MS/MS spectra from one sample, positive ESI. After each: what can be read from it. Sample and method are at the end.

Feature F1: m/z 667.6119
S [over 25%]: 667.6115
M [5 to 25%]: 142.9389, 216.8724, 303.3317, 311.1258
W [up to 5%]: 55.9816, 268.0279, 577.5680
Unknown. Elutes at 13.5 min.

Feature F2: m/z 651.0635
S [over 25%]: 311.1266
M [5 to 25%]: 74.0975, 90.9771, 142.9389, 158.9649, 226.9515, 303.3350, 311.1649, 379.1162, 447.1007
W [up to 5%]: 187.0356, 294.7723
Not annotated. Elutes at 13.5 min.

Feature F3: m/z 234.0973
S [over 25%]: 73.0291 [C3H5O2+], 188.0919 [C8H14NO4+]
M [5 to 25%]: 217.0219, 234.0981 [C9H16NO6+ precursor]
The ion is C9H16NO6+. Likely class: Carboxylic acids and derivatives. (p = 0.99). Elutes at 13.6 min.
Possible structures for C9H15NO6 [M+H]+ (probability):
2-[bis(2-formyloxyethyl)amino]ethyl formate, O=COCCN(CCOC=O)CCOC=O, p=0.42
3-[bis(2-formyloxyethyl)amino]propanoic acid, O=COCCN(CCOC=O)CCC(=O)O, p=0.05
3-[bis(2-carboxyethyl)amino]propanoic acid, O=C(O)CCN(CCC(=O)O)CCC(=O)O, p=0.04
other, p=0.49

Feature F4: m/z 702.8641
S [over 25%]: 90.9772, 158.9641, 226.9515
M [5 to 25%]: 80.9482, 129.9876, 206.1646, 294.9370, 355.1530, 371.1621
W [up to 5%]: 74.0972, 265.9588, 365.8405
Unknown. Elutes at 13.8 min.

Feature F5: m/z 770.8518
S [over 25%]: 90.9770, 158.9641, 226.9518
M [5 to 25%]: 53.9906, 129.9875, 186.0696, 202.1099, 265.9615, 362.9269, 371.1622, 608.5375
Not annotated. Elutes at 13.8 min.

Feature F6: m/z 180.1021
S [over 25%]: 73.0290 [C3H5O2+], 108.0811 [C7H10N+], 180.1012 [C10H14NO2+ precursor]
M [5 to 25%]: 134.0961 [C9H12N+], 138.1028
The ion is C10H14NO2+. (p = 1.00). Elutes at 13.9 min.
Possible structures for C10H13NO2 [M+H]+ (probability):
3-hydroxy-N-(4-methylphenyl)propanamide, Cc1ccc(NC(=O)CCO)cc1, p=0.07
5-(3-hydroxypropionyl)-2,3-dihydro-1H-pyrrolizine, O=C(CCO)c1ccc2n1CCC2, p=0.03
other, p=0.90

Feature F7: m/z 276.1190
S [over 25%]: 73.0290 [C3H5O2+], 276.1191 [C10H18N3O6+ precursor]
M [5 to 25%]: 72.0451 [C3H6NO+], 90.0555 [C3H8NO2+], 204.0984 [C7H14N3O4+]
W [up to 5%]: 230.1136 [C9H16N3O4+]
The ion is C10H18N3O6+. (p = 0.96). Elutes at 13.9 min.

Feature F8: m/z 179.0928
S [over 25%]: 95.0609 [C5H7N2+], 137.0824 [C6H9N4+]
M [5 to 25%]: 68.0502 [C4H6N+], 179.0929 [C8H11N4O+ precursor]
W [up to 5%]: 120.0560 [C6H6N3+]
The ion is C8H11N4O+. (p = 1.00). Elutes at 14.1 min.

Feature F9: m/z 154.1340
S [over 25%]: 57.0454 [C2H5N2+], 98.0717 [C4H8N3+]
M [5 to 25%]: 57.0706 [C4H9+], 81.0453 [C4H5N2+], 111.0919 [C6H11N2+], 154.1343 [C8H16N3+ precursor]
W [up to 5%]: 112.0876 [C5H10N3+]
Ion C8H16N3+, likely [M+H]+ of C8H15N3; structure open. (p = 0.93). Elutes at 14.1 min.

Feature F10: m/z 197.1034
S [over 25%]: 113.0825 [C4H9N4+], 137.0824 [C6H9N4+], 155.0929 [C6H11N4O+], 179.0928 [C8H11N4O+]
M [5 to 25%]: 95.0609 [C5H7N2+], 96.0562 [C4H6N3+], 197.1026 [C8H13N4O2+ precursor]
Ion C8H13N4O2+, likely [M+H]+ of C8H12N4O2; structure open. (p = 0.99). Elutes at 14.1 min.

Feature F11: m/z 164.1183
S [over 25%]: 123.0919 [C7H11N2+], 164.1184 [C9H14N3+ precursor]
M [5 to 25%]: 54.0346 [C3H4N+], 72.9379, 82.0657 [C5H8N+], 113.9640, 131.9745
W [up to 5%]: 55.0379, 55.0549 [C4H7+], 81.0452 [C4H5N2+], 82.0486, 88.0224, 122.0715 [C6H8N3+], 140.9725
The ion is C9H14N3+. (p = 1.00). Elutes at 14.1 min.

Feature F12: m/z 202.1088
S [over 25%]: 161.0823 [C8H9N4+]
M [5 to 25%]: 119.9447, 120.0558 [C6H6N3+], 179.0930, 202.1087 [C10H12N5+ precursor]
W [up to 5%]: 93.0453 [C5H5N2+]
The ion is C10H12N5+. (p = 0.99). Elutes at 14.2 min.

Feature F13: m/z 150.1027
S [over 25%]: 109.0765 [C6H9N2+], 150.1027 [C8H12N3+ precursor]
M [5 to 25%]: 67.0298 [C3H3N2+], 68.0332, 68.0502 [C4H6N+], 110.0843
W [up to 5%]: 67.9357, 123.0919 [C7H11N2+], 140.9516
The ion is C8H12N3+. (p = 0.99). Elutes at 14.2 min.

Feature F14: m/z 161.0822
S [over 25%]: 68.0502 [C4H6N+], 79.0297 [C4H3N2+], 93.0453 [C5H5N2+], 96.0449, 120.0559 [C6H6N3+], 121.0637 [C6H7N3+•], 161.0824 [C8H9N4+ precursor]
M [5 to 25%]: 54.0346 [C3H4N+], 66.0345 [C4H4N+], 67.0298 [C3H3N2+], 69.0454 [C3H5N2+], 92.0500 [C6H6N+], 95.0610 [C5H7N2+], 107.0608 [C6H7N2+], 108.0561 [C5H6N3+], 111.0557, 119.0607 [C7H7N2+], 133.0650, 134.0714 [C7H8N3+], 136.0508
W [up to 5%]: 78.0344 [C5H4N+], 80.0500 [C5H6N+], 94.0404 [C4H4N3+], 94.0530
The ion is C8H9N4+. (p = 1.00). Elutes at 14.3 min.

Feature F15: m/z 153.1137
S [over 25%]: 112.0873 [C5H10N3+], 153.1135 [C7H13N4+ precursor]
M [5 to 25%]: 70.0659 [C4H8N+], 72.0814 [C4H10N+], 95.0608 [C5H7N2+], 100.0249, 110.0717 [C5H8N3+], 111.0799, 111.0923 [C6H11N2+], 118.0353, 126.1030 [C6H12N3+], 130.0167, 136.0872 [C7H10N3+]
W [up to 5%]: 55.0548 [C4H7+], 59.0610 [C2H7N2+], 68.0501 [C4H6N+], 69.0454 [C3H5N2+], 71.0609 [C3H7N2+], 79.0549, 82.0144, 82.0529, 83.0604 [C4H7N2+], 84.0119, 85.0767 [C4H9N2+], 88.9909, 98.0717 [C4H8N3+], 102.0221, 107.0008, 107.0495, 107.0861, 109.0763 [C6H9N2+], 120.0328, 135.0809, 138.0661, 143.0301, 148.0276
The ion is C7H13N4+. (p = 0.99). Elutes at 14.4 min.

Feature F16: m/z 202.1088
S [over 25%]: 161.0822 [C8H9N4+]
M [5 to 25%]: 119.9446, 120.0559 [C6H6N3+], 179.0929, 202.1089 [C10H12N5+ precursor]
W [up to 5%]: 93.0452 [C5H5N2+]
The ion is C10H12N5+. (p = 0.99). Elutes at 14.6 min.

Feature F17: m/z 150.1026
S [over 25%]: 67.0298 [C3H3N2+], 109.0765 [C6H9N2+], 150.1027 [C8H12N3+ precursor]
M [5 to 25%]: 68.0331, 68.0502 [C4H6N+], 81.0453 [C4H5N2+], 108.0558 [C5H6N3+]
W [up to 5%]: 68.0266
The ion is C8H12N3+. (p = 0.98). Elutes at 14.6 min.

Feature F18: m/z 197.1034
S [over 25%]: 113.0826 [C4H9N4+], 137.0826 [C6H9N4+], 155.0932 [C6H11N4O+], 179.0929 [C8H11N4O+]
M [5 to 25%]: 55.0552 [C4H7+], 57.0707 [C4H9+], 95.0607 [C5H7N2+], 96.0559 [C4H6N3+], 100.0765 [C5H10NO+], 114.0665 [C4H8N3O+], 119.0506, 197.1031 [C8H13N4O2+ precursor]
Ion C8H13N4O2+, likely [M+H]+ of C8H12N4O2; structure open. (p = 0.99). Elutes at 14.7 min.

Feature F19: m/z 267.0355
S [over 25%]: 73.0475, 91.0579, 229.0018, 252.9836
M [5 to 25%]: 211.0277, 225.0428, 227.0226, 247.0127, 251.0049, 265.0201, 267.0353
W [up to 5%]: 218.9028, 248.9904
Unassigned. Elutes at 14.7 min.

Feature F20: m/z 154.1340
S [over 25%]: 154.1341 [C8H16N3+ precursor]
M [5 to 25%]: 57.0455 [C2H5N2+], 96.0813 [C6H10N+], 98.0719 [C4H8N3+], 113.1077 [C6H13N2+]
W [up to 5%]: 55.0549 [C4H7+], 57.0706 [C4H9+], 72.0815 [C4H10N+], 111.0915 [C6H11N2+]
The ion is C8H16N3+. (p = 1.00). Elutes at 14.8 min.

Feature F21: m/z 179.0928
S [over 25%]: 95.0610 [C5H7N2+], 137.0823 [C6H9N4+]
M [5 to 25%]: 68.0502 [C4H6N+], 110.0716 [C5H8N3+], 120.0560 [C6H6N3+], 161.0819 [C8H9N4+], 179.0928 [C8H11N4O+ precursor]
The ion is C8H11N4O+. (p = 1.00). Elutes at 15.3 min.

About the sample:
Source given for the study: environmental samples
Instrument: Q Exactive HF
Preparation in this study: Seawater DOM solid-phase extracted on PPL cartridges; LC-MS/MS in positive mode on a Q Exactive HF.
Extract: PPL solid-phase extraction
Material: seawater dissolved organic matter
Method: LC-MS/MS positive mode, Q Exactive HF
Setting: incubation experiment E1
Dataset: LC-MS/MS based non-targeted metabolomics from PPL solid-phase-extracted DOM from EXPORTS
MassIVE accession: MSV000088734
